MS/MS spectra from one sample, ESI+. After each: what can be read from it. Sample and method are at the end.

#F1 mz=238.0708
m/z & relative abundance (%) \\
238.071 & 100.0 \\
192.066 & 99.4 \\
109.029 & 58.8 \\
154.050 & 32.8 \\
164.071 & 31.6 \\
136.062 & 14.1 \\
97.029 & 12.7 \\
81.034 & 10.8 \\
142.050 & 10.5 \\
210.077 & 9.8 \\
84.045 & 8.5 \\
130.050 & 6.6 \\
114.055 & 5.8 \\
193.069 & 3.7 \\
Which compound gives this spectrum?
Composition C11H12NO5+; not identified further. (p = 1.00). Retention 143 s.
Annotated peaks: m/z 238.071 C11H12NO5+ (precursor); m/z 210.077 C10H12NO4+ (loss of CO); m/z 192.066 C10H10NO3+ (loss of CH2O2); m/z 164.071 C9H10NO2+ (loss of C2H2O3); m/z 154.050 C7H8NO3+ (loss of C4H4O2); m/z 142.050 C6H8NO3+ (loss of C5H4O2); m/z 130.050 C5H8NO3+ (loss of C6H4O2); m/z 114.055 C5H8NO2+ (loss of C6H4O3); m/z 109.029 C6H5O2+ (loss of C5H7NO3); m/z 97.029 C5H5O2+ (loss of C6H7NO3); m/z 84.045 C4H6NO+ (loss of C7H6O4); m/z 81.034 C5H5O+ (loss of C6H7NO4)

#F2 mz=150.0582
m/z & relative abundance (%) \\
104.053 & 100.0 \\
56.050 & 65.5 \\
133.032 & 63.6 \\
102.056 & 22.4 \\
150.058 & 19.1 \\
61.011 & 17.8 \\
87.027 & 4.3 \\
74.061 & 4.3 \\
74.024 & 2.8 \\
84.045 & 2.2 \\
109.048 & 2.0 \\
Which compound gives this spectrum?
[M+H]+, C5H11NO2S, S(C)CCC(N)C(=O)O, Methionine [level 2] A positional isomer or stereoisomer could give the same spectrum. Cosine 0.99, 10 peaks. Retention 144 s.
Annotated peaks: m/z 150.058 C5H12NO2S+ (precursor); m/z 133.032 C5H9O2S+ (loss of NH3); m/z 104.053 C4H10NS+ (loss of CH2O2); m/z 102.056 C4H8NO2+ (loss of CH4S); m/z 87.027 C4H7S+ (loss of CH5NO2); m/z 84.045 C4H6NO+ (loss of CH6OS); m/z 74.061 C3H8NO+ (loss of C2H4OS); m/z 74.024 C2H4NO2+ (loss of C3H8S); m/z 61.011 C2H5S+ (loss of C3H7NO2); m/z 56.050 C3H6N+ (loss of C2H6O2S)

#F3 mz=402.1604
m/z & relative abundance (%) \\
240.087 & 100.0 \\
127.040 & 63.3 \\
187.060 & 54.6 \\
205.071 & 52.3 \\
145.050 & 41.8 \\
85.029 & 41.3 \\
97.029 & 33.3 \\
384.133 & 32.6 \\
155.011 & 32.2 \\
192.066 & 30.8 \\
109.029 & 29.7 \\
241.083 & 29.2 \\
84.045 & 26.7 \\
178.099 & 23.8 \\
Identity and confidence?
Composition C14H28NO12+; not identified further. (p = 0.93). Retention 148 s.
Annotated peaks: m/z 240.087 C11H14NO5+ (loss of C3H14O7); m/z 205.071 C8H13O6+ (loss of C6H15NO6); m/z 192.066 C10H10NO3+; m/z 187.060 C8H11O5+; m/z 145.050 C6H9O4+; m/z 127.040 C6H7O3+; m/z 109.029 C6H5O2+; m/z 97.029 C5H5O2+; m/z 85.029 C4H5O2+

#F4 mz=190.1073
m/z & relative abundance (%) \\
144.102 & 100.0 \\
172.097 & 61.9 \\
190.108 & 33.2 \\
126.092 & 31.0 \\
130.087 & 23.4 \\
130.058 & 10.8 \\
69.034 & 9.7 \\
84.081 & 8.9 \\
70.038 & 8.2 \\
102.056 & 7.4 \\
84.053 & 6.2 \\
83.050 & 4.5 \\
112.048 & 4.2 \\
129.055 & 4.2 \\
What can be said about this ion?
Composition C8H16NO4+; not identified further. (p = 1.00). Retention 143 s.
Annotated peaks: m/z 190.108 C8H16NO4+ (precursor); m/z 172.097 C8H14NO3+ (loss of H2O); m/z 144.102 C7H14NO2+ (loss of CH2O2); m/z 130.087 C6H12NO2+ (loss of C2H4O2); m/z 129.055 C6H9O3+ (loss of C2H7NO); m/z 126.092 C7H12NO+ (loss of CH2O2 + H2O); m/z 102.056 C4H8NO2+ (loss of C4H8O2); m/z 84.081 C5H10N+ (loss of C3H6O4); m/z 83.050 C5H7O+ (loss of C3H9NO3); m/z 69.034 C4H5O+ (loss of C4H11NO3)

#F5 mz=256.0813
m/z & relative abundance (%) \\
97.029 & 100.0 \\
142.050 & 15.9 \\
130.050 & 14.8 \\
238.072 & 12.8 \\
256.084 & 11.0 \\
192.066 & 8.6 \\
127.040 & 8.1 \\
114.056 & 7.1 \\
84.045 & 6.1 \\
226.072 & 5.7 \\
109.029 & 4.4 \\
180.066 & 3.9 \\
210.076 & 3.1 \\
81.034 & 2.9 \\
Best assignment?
Composition C11H14NO6+; not identified further. (p = 0.99). Retention 146 s.
Annotated peaks: m/z 256.084 C11H14NO6+ (precursor); m/z 238.072 C11H12NO5+ (loss of H2O); m/z 226.072 C10H12NO5+ (loss of CH2O); m/z 192.066 C10H10NO3+ (loss of CH2O2 + H2O); m/z 142.050 C6H8NO3+ (loss of C5H6O3); m/z 130.050 C5H8NO3+ (loss of C6H6O3); m/z 127.040 C6H7O3+ (loss of C5H7NO3); m/z 114.056 C5H8NO2+ (loss of C6H6O4); m/z 109.029 C6H5O2+ (loss of C5H9NO4); m/z 97.029 C5H5O2+ (loss of C6H9NO4); m/z 84.045 C4H6NO+ (loss of C7H8O5)

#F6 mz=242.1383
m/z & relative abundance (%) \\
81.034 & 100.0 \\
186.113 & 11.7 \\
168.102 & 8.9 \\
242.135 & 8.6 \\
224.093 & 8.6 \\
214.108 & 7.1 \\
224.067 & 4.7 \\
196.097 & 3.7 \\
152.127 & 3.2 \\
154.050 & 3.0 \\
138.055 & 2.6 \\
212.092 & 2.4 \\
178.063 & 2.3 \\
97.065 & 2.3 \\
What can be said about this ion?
Composition C12H20NO4+; not identified further. (p = 0.99). Retention 143 s.
Annotated peaks: m/z 214.108 C10H16NO4+ (loss of C2H4); m/z 186.113 C9H16NO3+ (loss of C3H4O); m/z 168.102 C9H14NO2+ (loss of C3H6O2); m/z 81.034 C5H5O+ (loss of C7H15NO3)

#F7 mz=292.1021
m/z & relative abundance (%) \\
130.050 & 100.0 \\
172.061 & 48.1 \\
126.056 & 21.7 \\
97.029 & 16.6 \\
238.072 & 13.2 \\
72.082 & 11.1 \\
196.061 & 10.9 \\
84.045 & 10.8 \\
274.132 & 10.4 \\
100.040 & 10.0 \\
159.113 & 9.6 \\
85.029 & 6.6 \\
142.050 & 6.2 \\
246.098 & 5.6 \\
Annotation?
Composition C11H18NO8+; not identified further. (p = 0.96). Retention 150 s.
Annotated peaks: m/z 246.098 C10H16NO6+ (loss of CH2O2); m/z 238.072 C11H12NO5+ (loss of 3 H2O); m/z 196.061 C9H10NO4+ (loss of C2H8O4); m/z 172.061 C7H10NO4+ (loss of C4H8O4); m/z 142.050 C6H8NO3+ (loss of C5H10O5); m/z 130.050 C5H8NO3+ (loss of C6H10O5); m/z 126.056 C6H8NO2+ (loss of C5H10O6); m/z 100.040 C4H6NO2+ (loss of C7H12O6); m/z 97.029 C5H5O2+ (loss of C6H13NO6); m/z 85.029 C4H5O2+; m/z 84.045 C4H6NO+; m/z 72.082 C4H10N+

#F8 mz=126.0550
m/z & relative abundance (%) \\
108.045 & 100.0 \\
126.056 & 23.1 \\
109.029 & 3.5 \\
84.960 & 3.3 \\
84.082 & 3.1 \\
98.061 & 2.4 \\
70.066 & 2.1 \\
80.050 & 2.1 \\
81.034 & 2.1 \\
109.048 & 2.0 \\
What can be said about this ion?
Composition C6H8NO2+; not identified further. (p = 1.00). Retention 146 s.
Annotated peaks: m/z 126.056 C6H8NO2+ (precursor); m/z 108.045 C6H6NO+ (loss of H2O)

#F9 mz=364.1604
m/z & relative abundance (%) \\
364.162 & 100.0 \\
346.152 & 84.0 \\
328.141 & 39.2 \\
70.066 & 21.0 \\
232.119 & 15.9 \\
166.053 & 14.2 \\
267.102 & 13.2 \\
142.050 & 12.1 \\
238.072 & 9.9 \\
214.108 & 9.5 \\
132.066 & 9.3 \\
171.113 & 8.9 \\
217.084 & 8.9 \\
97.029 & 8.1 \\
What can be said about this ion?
The ion is best explained as C15H26NO9+. Retention 144 s.
Annotated peaks: m/z 364.162 C15H26NO9+ (precursor); m/z 346.152 C15H24NO8+ (loss of H2O); m/z 328.141 C15H22NO7+ (loss of 2 H2O); m/z 232.119 C10H18NO5+ (loss of C5H8O4); m/z 214.108 C10H16NO4+ (loss of C5H10O5); m/z 142.050 C6H8NO3+; m/z 132.066 C5H10NO3+; m/z 97.029 C5H5O2+; m/z 70.066 C4H8N+

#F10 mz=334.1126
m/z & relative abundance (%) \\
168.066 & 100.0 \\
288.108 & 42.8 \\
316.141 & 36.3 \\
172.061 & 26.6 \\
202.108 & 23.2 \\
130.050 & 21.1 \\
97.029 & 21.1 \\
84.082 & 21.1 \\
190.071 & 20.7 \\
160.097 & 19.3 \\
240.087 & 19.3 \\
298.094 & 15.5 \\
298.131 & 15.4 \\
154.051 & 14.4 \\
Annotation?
Composition C13H20NO9+; not identified further. (p = 0.97). Retention 149 s.
Annotated peaks: m/z 298.094 C13H16NO7+ (loss of 2 H2O); m/z 288.108 C12H18NO7+ (loss of CH2O2); m/z 240.087 C11H14NO5+ (loss of C2H6O4); m/z 202.108 C9H16NO4+ (loss of C4H4O5); m/z 190.071 C7H12NO5+ (loss of C6H8O4); m/z 172.061 C7H10NO4+ (loss of C6H10O5); m/z 168.066 C8H10NO3+ (loss of C5H10O6); m/z 160.097 C7H14NO3+ (loss of C6H6O6); m/z 154.051 C7H8NO3+ (loss of C6H12O6); m/z 130.050 C5H8NO3+; m/z 97.029 C5H5O2+; m/z 84.082 C5H10N+

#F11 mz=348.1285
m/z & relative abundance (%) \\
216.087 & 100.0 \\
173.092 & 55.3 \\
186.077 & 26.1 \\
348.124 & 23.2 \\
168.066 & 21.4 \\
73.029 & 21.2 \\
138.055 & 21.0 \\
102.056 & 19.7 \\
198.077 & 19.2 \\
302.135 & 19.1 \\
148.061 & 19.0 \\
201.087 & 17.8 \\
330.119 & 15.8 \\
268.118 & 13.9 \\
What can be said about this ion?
Composition C14H22NO9+; not identified further. Another ion of the same compound would help confirm this. (p = 0.95). Retention 139 s.
Annotated peaks: m/z 330.119 C14H20NO8+ (loss of H2O); m/z 268.118 C13H18NO5+ (loss of CH4O4); m/z 216.087 C9H14NO5+ (loss of C5H8O4); m/z 198.077 C9H12NO4+ (loss of C5H10O5); m/z 186.077 C8H12NO4+ (loss of C6H10O5); m/z 168.066 C8H10NO3+ (loss of C6H12O6); m/z 148.061 C5H10NO4+; m/z 138.055 C7H8NO2+; m/z 102.056 C4H8NO2+; m/z 73.029 C3H5O2+

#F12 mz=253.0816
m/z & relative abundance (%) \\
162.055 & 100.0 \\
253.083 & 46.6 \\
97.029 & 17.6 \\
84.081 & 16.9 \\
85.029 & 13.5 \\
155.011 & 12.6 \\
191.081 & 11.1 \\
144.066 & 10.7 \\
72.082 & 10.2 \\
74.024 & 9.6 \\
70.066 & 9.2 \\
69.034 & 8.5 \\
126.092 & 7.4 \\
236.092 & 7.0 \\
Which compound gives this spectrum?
Composition C11H13N2O5+; not identified further. (p = 1.00). Retention 149 s.
Annotated peaks: m/z 253.083 C11H13N2O5+ (precursor); m/z 162.055 C9H8NO2+ (loss of C2H5NO3); m/z 144.066 C6H10NO3+ (loss of C5H3NO2); m/z 97.029 C5H5O2+ (loss of C6H8N2O3); m/z 85.029 C4H5O2+ (loss of C7H8N2O3); m/z 84.081 C5H10N+ (loss of C6H3NO5); m/z 74.024 C2H4NO2+ (loss of C9H9NO3); m/z 70.066 C4H8N+ (loss of C7H5NO5); m/z 69.034 C4H5O+ (loss of C7H8N2O4)

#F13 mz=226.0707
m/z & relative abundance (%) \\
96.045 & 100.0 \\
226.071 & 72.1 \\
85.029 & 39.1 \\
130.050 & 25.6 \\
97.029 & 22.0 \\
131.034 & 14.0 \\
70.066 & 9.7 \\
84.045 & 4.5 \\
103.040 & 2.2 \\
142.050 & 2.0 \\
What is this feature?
Composition C10H12NO5+; not identified further. (p = 1.00). Retention 147 s.
Annotated peaks: m/z 226.071 C10H12NO5+ (precursor); m/z 131.034 C5H7O4+ (loss of C5H5NO); m/z 130.050 C5H8NO3+ (loss of C5H4O2); m/z 97.029 C5H5O2+ (loss of C5H7NO3); m/z 96.045 C5H6NO+ (loss of C5H6O4); m/z 85.029 C4H5O2+ (loss of C6H7NO3); m/z 84.045 C4H6NO+ (loss of C6H6O4); m/z 70.066 C4H8N+ (loss of C6H4O5)

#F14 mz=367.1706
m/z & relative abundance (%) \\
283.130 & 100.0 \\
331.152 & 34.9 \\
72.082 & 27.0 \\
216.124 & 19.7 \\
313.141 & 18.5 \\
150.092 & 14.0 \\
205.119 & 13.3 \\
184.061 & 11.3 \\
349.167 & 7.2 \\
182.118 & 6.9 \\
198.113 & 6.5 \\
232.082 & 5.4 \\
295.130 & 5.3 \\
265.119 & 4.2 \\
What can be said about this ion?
C14H27N2O9+; most likely C14H26N2O9 as [M+H]+. No structure assigned. (p = 0.93). Retention 142 s.
Annotated peaks: m/z 331.152 C14H23N2O7+ (loss of 2 H2O); m/z 313.141 C14H21N2O6+ (loss of 3 H2O); m/z 295.130 C14H19N2O5+ (loss of H8O4); m/z 283.130 C13H19N2O5+ (loss of CH8O4); m/z 265.119 C13H17N2O4+ (loss of CH10O5); m/z 232.082 C9H14NO6+ (loss of C5H13NO3); m/z 216.124 C10H18NO4+ (loss of C4H9NO5); m/z 205.119 C8H17N2O4+ (loss of C6H10O5); m/z 198.113 C10H16NO3+ (loss of C4H11NO6); m/z 184.061 C8H10NO4+ (loss of C6H17NO5); m/z 182.118 C10H16NO2+ (loss of C4H11NO7); m/z 150.092 C9H12NO+; m/z 72.082 C4H10N+

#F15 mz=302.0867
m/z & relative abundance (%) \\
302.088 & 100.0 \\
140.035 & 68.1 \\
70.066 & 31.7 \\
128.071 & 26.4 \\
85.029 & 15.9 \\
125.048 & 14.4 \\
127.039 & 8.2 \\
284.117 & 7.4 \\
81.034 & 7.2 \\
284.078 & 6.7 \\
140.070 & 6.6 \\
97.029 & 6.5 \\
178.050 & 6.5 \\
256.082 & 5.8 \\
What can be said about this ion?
C12H16NO8+; most likely C12H15NO8 as [M+H]+. No structure assigned. (p = 0.87). Retention 144 s.
Annotated peaks: m/z 302.088 C12H16NO8+ (precursor); m/z 284.078 C12H14NO7+ (loss of H2O); m/z 178.050 C9H8NO3+ (loss of C3H8O5); m/z 140.070 C7H10NO2+ (loss of C5H6O6); m/z 140.035 C6H6NO3+ (loss of C6H10O5); m/z 128.071 C6H10NO2+ (loss of C6H6O6); m/z 127.039 C6H7O3+ (loss of C6H9NO5); m/z 125.048 C6H7NO2+•; m/z 97.029 C5H5O2+; m/z 85.029 C4H5O2+; m/z 81.034 C5H5O+; m/z 70.066 C4H8N+

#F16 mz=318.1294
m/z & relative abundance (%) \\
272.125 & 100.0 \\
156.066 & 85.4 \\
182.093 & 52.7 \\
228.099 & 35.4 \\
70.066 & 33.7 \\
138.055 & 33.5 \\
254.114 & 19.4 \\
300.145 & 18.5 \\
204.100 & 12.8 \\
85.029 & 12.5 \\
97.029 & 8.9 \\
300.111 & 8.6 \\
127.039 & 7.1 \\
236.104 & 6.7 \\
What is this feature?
Tentative composition C12H20N3O7+. (p = 0.84). Retention 149 s.
Annotated peaks: m/z 272.125 C11H18N3O5+ (loss of CH2O2); m/z 254.114 C11H16N3O4+ (loss of CH2O2 + H2O); m/z 236.104 C11H14N3O3+ (loss of CH6O4); m/z 228.099 C9H14N3O4+ (loss of C3H6O3); m/z 204.100 C7H14N3O4+ (loss of C5H6O3); m/z 182.093 C8H12N3O2+ (loss of C4H8O5); m/z 156.066 C7H10NO3+ (loss of C5H10N2O4); m/z 138.055 C7H8NO2+ (loss of C5H12N2O5); m/z 127.039 C6H7O3+ (loss of C6H13N3O4); m/z 97.029 C5H5O2+; m/z 85.029 C4H5O2+; m/z 70.066 C4H8N+

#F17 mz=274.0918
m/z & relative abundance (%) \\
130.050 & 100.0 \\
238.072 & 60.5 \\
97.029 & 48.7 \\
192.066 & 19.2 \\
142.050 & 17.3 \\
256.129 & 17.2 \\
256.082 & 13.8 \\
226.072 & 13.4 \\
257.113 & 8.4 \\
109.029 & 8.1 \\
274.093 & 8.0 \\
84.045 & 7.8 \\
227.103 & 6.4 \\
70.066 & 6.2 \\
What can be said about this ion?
Composition C11H16NO7+; not identified further. (p = 0.99). Retention 143 s.
Annotated peaks: m/z 274.093 C11H16NO7+ (precursor); m/z 256.082 C11H14NO6+ (loss of H2O); m/z 238.072 C11H12NO5+ (loss of 2 H2O); m/z 226.072 C10H12NO5+ (loss of CH4O2); m/z 192.066 C10H10NO3+ (loss of CH6O4); m/z 142.050 C6H8NO3+ (loss of C5H8O4); m/z 130.050 C5H8NO3+ (loss of C6H8O4); m/z 109.029 C6H5O2+ (loss of C5H11NO5); m/z 97.029 C5H5O2+ (loss of C6H11NO5); m/z 84.045 C4H6NO+ (loss of C7H10O6); m/z 70.066 C4H8N+

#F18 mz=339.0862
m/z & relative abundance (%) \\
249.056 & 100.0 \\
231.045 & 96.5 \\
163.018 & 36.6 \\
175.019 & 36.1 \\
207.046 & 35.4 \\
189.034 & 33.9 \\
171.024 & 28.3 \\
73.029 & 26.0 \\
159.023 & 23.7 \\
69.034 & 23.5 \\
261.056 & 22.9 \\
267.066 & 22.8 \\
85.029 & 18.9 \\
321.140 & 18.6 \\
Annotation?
Formula C19H14O6 ([M+H]+), rings plus double bonds: 13. No structure assigned. Retention 139 s.
Annotated peaks: m/z 267.066 C16H11O4+ (loss of C3H4O2); m/z 261.056 C17H9O3+ (loss of C2H6O3); m/z 249.056 C16H9O3+ (loss of C3H6O3); m/z 85.029 C4H5O2+; m/z 73.029 C3H5O2+; m/z 69.034 C4H5O+

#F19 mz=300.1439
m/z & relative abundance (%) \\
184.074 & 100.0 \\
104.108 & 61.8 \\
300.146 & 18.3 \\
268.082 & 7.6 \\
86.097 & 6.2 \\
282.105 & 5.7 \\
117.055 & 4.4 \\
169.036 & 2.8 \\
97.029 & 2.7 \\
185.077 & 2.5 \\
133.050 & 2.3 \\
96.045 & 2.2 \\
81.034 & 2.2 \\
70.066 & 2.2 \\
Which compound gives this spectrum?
Precursor ion composition C14H22NO6+; no structure assigned. Retention 144 s.
Annotated peaks: m/z 300.146 C14H22NO6+ (precursor); m/z 184.074 C9H12O4+•; m/z 117.055 C5H9O3+ (loss of C9H13NO3); m/z 104.108 C5H14NO+ (loss of C9H8O5); m/z 86.097 C5H12N+

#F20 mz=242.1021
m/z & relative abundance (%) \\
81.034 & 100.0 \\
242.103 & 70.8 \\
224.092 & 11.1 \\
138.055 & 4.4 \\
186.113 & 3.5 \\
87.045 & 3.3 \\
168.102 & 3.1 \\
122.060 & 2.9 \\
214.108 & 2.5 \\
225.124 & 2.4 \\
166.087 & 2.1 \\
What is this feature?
Composition C11H16NO5+; not identified further. (p = 1.00). Retention 140 s.
Annotated peaks: m/z 242.103 C11H16NO5+ (precursor); m/z 224.092 C11H14NO4+ (loss of H2O); m/z 138.055 C7H8NO2+ (loss of C4H8O3); m/z 81.034 C5H5O+ (loss of C6H11NO4)

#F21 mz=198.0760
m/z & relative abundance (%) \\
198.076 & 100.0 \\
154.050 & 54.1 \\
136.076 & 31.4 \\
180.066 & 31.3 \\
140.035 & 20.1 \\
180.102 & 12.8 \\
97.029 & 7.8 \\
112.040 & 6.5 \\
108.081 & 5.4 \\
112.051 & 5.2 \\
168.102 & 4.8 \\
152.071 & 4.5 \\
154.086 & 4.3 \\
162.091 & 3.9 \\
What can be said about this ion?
Composition C9H12NO4+; not identified further. (p = 1.00). Retention 144 s.
Annotated peaks: m/z 198.076 C9H12NO4+ (precursor); m/z 180.066 C9H10NO3+ (loss of H2O); m/z 154.086 C8H12NO2+ (loss of CO2); m/z 154.050 C7H8NO3+ (loss of C2H4O); m/z 152.071 C8H10NO2+ (loss of CH2O2); m/z 140.035 C6H6NO3+ (loss of C3H6O); m/z 136.076 C8H10NO+ (loss of CH2O3); m/z 112.040 C5H6NO2+ (loss of C4H6O2); m/z 108.081 C7H10N+ (loss of C2H2O4); m/z 97.029 C5H5O2+ (loss of C4H7NO2)

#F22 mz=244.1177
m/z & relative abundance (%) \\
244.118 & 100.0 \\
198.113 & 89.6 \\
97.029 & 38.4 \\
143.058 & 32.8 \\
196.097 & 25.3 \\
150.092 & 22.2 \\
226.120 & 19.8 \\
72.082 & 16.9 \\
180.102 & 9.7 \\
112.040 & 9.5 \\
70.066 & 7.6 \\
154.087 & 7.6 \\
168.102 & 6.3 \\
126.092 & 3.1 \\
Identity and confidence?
Composition C11H18NO5+; not identified further. (p = 0.99). Retention 144 s.
Annotated peaks: m/z 244.118 C11H18NO5+ (precursor); m/z 198.113 C10H16NO3+ (loss of CH2O2); m/z 196.097 C10H14NO3+ (loss of CH4O2); m/z 180.102 C10H14NO2+ (loss of CH2O2 + H2O); m/z 168.102 C9H14NO2+ (loss of C2H4O3); m/z 154.087 C8H12NO2+ (loss of C3H6O3); m/z 150.092 C9H12NO+ (loss of C2H6O4); m/z 112.040 C5H6NO2+ (loss of C6H12O3); m/z 97.029 C5H5O2+ (loss of C6H13NO3); m/z 72.082 C4H10N+ (loss of C7H8O5); m/z 70.066 C4H8N+ (loss of C7H10O5)

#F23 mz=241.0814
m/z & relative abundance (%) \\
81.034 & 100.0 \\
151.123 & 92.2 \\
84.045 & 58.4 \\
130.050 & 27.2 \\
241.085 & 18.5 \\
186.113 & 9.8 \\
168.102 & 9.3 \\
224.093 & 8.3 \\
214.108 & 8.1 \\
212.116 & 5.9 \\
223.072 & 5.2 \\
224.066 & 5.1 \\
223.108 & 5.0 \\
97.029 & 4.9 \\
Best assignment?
Composition C10H13N2O5+; not identified further. Class: Carboxylic acids and derivatives. (p = 0.99). Retention 144 s.
Annotated peaks: m/z 241.085 C10H13N2O5+ (precursor); m/z 223.072 C10H11N2O4+ (loss of H2O); m/z 130.050 C5H8NO3+ (loss of C5H5NO2); m/z 97.029 C5H5O2+ (loss of C5H8N2O3); m/z 84.045 C4H6NO+ (loss of C6H7NO4); m/z 81.034 C5H5O+ (loss of C5H8N2O4)

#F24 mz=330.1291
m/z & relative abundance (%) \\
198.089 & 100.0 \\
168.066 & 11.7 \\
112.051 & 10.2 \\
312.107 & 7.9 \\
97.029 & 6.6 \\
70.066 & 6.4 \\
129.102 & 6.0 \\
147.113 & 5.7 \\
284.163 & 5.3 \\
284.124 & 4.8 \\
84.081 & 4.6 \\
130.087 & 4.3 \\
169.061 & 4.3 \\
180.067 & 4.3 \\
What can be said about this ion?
Tentative composition C13H20N3O7+. (p = 0.83). Retention 149 s.
Annotated peaks: m/z 198.089 C8H12N3O3+ (loss of C5H8O4); m/z 180.067 C9H10NO3+ (loss of C4H10N2O4); m/z 169.061 C7H9N2O3+ (loss of C6H11NO4); m/z 168.066 C8H10NO3+ (loss of C5H10N2O4); m/z 147.113 C6H15N2O2+ (loss of C7H5NO5); m/z 130.087 C6H12NO2+; m/z 129.102 C6H13N2O+; m/z 112.051 C4H6N3O+; m/z 97.029 C5H5O2+; m/z 84.081 C5H10N+; m/z 70.066 C4H8N+

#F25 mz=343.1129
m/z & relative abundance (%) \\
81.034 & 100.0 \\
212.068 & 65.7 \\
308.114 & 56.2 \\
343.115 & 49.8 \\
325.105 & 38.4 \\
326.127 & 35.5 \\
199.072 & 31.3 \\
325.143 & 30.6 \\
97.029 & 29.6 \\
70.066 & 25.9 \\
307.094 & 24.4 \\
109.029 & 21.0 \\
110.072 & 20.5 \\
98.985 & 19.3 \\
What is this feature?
Composition C14H19N2O8+; not identified further. Another ion of the same compound would help confirm this. (p = 0.90). Retention 147 s.
Annotated peaks: m/z 343.115 C14H19N2O8+ (precursor); m/z 325.105 C14H17N2O7+ (loss of H2O); m/z 307.094 C14H15N2O6+ (loss of 2 H2O); m/z 199.072 C8H11N2O4+ (loss of C6H8O4); m/z 109.029 C6H5O2+; m/z 97.029 C5H5O2+; m/z 81.034 C5H5O+; m/z 70.066 C4H8N+

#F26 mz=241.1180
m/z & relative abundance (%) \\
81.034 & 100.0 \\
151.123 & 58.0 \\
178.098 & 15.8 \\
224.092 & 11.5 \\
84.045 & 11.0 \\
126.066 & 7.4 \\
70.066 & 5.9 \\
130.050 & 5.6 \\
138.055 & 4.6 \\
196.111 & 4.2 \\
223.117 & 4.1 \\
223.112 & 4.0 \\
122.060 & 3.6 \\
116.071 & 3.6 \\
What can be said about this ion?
Tentative composition C11H17N2O4+. (p = 0.76). Retention 139 s.
Annotated peaks: m/z 151.123 C9H15N2+ (loss of C2H2O4); m/z 138.055 C7H8NO2+ (loss of C4H9NO2); m/z 130.050 C5H8NO3+ (loss of C6H9NO); m/z 84.045 C4H6NO+ (loss of C7H11NO3); m/z 81.034 C5H5O+ (loss of C6H12N2O3); m/z 70.066 C4H8N+ (loss of C7H9NO4)

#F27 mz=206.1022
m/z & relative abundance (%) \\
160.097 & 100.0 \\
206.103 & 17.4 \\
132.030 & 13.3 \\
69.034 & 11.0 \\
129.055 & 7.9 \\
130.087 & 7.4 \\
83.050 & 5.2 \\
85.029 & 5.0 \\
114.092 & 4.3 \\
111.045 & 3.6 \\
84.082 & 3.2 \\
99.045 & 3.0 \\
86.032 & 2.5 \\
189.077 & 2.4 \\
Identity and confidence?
C8H16NO5+; most likely C8H15NO5 as [M+H]+. No structure assigned. (p = 0.95). Retention 140 s.
Annotated peaks: m/z 206.103 C8H16NO5+ (precursor); m/z 160.097 C7H14NO3+ (loss of CH2O2); m/z 132.030 C4H6NO4+ (loss of C4H10O); m/z 130.087 C6H12NO2+ (loss of C2H4O3); m/z 129.055 C6H9O3+ (loss of C2H7NO2); m/z 114.092 C6H12NO+ (loss of C2H4O4); m/z 85.029 C4H5O2+ (loss of C4H11NO3); m/z 83.050 C5H7O+ (loss of C3H9NO4); m/z 69.034 C4H5O+ (loss of C4H11NO4)

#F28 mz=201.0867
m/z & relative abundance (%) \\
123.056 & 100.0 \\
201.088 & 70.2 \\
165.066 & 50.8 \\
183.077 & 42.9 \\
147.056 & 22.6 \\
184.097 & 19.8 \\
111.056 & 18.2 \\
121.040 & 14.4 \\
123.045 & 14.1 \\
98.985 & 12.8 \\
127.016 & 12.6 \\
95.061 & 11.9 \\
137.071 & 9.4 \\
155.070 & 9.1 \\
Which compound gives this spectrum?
Composition C8H13N2O4+; not identified further. (p = 1.00). Retention 142 s.
Annotated peaks: m/z 201.088 C8H13N2O4+ (precursor); m/z 183.077 C8H11N2O3+ (loss of H2O); m/z 165.066 C8H9N2O2+ (loss of 2 H2O); m/z 147.056 C8H7N2O+ (loss of 3 H2O); m/z 137.071 C7H9N2O+ (loss of CH2O2 + H2O); m/z 123.056 C6H7N2O+ (loss of C2H6O3); m/z 123.045 C7H7O2+ (loss of CH6N2O2); m/z 121.040 C6H5N2O+ (loss of C2H8O3); m/z 111.056 C5H7N2O+ (loss of C3H6O3); m/z 95.061 C5H7N2+ (loss of C3H6O4)

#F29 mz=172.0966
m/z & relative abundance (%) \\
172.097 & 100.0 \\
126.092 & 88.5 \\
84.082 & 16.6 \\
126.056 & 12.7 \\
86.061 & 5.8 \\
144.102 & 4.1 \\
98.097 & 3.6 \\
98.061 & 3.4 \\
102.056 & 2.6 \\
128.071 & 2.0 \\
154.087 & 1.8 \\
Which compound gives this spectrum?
Composition C8H14NO3+; not identified further. (p = 1.00). Retention 142 s.
Annotated peaks: m/z 172.097 C8H14NO3+ (precursor); m/z 144.102 C7H14NO2+ (loss of CO); m/z 126.092 C7H12NO+ (loss of CH2O2); m/z 126.056 C6H8NO2+ (loss of C2H6O); m/z 98.097 C6H12N+ (loss of C2H2O3); m/z 86.061 C4H8NO+ (loss of C4H6O2); m/z 84.082 C5H10N+ (loss of C3H4O3)

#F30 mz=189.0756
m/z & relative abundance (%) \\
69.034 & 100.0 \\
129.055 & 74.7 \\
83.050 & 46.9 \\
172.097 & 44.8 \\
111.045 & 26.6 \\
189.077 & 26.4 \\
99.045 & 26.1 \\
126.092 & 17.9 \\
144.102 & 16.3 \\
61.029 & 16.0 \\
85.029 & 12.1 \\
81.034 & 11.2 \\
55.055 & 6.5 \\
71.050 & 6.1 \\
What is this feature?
Composition C8H13O5+; not identified further. (p = 1.00). Retention 145 s.
Annotated peaks: m/z 189.077 C8H13O5+ (precursor); m/z 129.055 C6H9O3+ (loss of C2H4O2); m/z 111.045 C6H7O2+ (loss of C2H6O3); m/z 99.045 C5H7O2+ (loss of C3H6O3); m/z 85.029 C4H5O2+ (loss of C4H8O3); m/z 83.050 C5H7O+ (loss of C3H6O4); m/z 81.034 C5H5O+ (loss of C3H8O4); m/z 71.050 C4H7O+ (loss of C4H6O4); m/z 69.034 C4H5O+ (loss of C4H8O4); m/z 61.029 C2H5O2+ (loss of C6H8O3); m/z 55.055 C4H7+ (loss of C4H6O5)

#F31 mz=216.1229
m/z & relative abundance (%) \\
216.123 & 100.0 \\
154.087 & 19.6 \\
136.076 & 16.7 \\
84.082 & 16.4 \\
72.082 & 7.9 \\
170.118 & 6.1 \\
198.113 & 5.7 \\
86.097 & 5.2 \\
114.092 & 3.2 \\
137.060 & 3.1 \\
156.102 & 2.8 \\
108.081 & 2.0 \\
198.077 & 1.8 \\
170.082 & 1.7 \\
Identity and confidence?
Composition C10H18NO4+; not identified further. (p = 1.00). Retention 149 s.
Annotated peaks: m/z 216.123 C10H18NO4+ (precursor); m/z 198.113 C10H16NO3+ (loss of H2O); m/z 170.118 C9H16NO2+ (loss of CH2O2); m/z 170.082 C8H12NO3+ (loss of C2H6O); m/z 156.102 C8H14NO2+ (loss of C2H4O2); m/z 154.087 C8H12NO2+ (loss of C2H6O2); m/z 137.060 C8H9O2+ (loss of C2H9NO2); m/z 136.076 C8H10NO+ (loss of C2H8O3); m/z 114.092 C6H12NO+ (loss of C4H6O3); m/z 108.081 C7H10N+ (loss of C3H8O4); m/z 86.097 C5H12N+ (loss of C5H6O4); m/z 84.082 C5H10N+ (loss of C5H8O4); m/z 72.082 C4H10N+ (loss of C6H8O4)

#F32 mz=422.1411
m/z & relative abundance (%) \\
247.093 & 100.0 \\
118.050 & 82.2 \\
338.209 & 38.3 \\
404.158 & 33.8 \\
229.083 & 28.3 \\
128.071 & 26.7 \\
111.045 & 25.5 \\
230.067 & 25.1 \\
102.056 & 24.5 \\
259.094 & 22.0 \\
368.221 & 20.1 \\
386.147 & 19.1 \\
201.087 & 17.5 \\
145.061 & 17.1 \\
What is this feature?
C15H24N3O11+; most likely C15H23N3O11 as [M+H]+. No structure assigned. (p = 0.91). Retention 145 s.
Annotated peaks: m/z 259.094 C10H15N2O6+ (loss of C5H9NO5); m/z 247.093 C9H15N2O6+ (loss of C6H9NO5); m/z 230.067 C9H12NO6+ (loss of C6H12N2O5); m/z 229.083 C9H13N2O5+ (loss of C6H11NO6); m/z 201.087 C8H13N2O4+; m/z 145.061 C5H9N2O3+; m/z 128.071 C6H10NO2+; m/z 118.050 C4H8NO3+; m/z 111.045 C6H7O2+; m/z 102.056 C4H8NO2+

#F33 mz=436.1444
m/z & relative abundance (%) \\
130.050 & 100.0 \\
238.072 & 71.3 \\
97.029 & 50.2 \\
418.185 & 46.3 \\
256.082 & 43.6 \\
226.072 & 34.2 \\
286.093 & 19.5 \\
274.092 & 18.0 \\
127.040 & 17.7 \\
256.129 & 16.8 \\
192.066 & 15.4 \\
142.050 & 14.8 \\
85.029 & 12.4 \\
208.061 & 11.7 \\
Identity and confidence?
Composition C17H26NO12+; not identified further. (p = 0.94). Retention 149 s.
Annotated peaks: m/z 286.093 C12H16NO7+ (loss of C5H10O5); m/z 256.082 C11H14NO6+ (loss of C6H12O6); m/z 238.072 C11H12NO5+ (loss of C6H14O7); m/z 226.072 C10H12NO5+; m/z 208.061 C10H10NO4+; m/z 192.066 C10H10NO3+; m/z 142.050 C6H8NO3+; m/z 130.050 C5H8NO3+; m/z 127.040 C6H7O3+; m/z 97.029 C5H5O2+; m/z 85.029 C4H5O2+

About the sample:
Source given for the study: cereal vinegar sediment (food)
MS platform: Q Exactive HF-X
Preparation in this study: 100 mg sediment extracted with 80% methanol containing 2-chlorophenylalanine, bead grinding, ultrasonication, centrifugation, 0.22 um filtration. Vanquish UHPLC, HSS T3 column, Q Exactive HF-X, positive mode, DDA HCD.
Method: positive mode, HSS T3, Q Exactive HF-X
Extract: 80% methanol
Material: cereal vinegar sediment
Study: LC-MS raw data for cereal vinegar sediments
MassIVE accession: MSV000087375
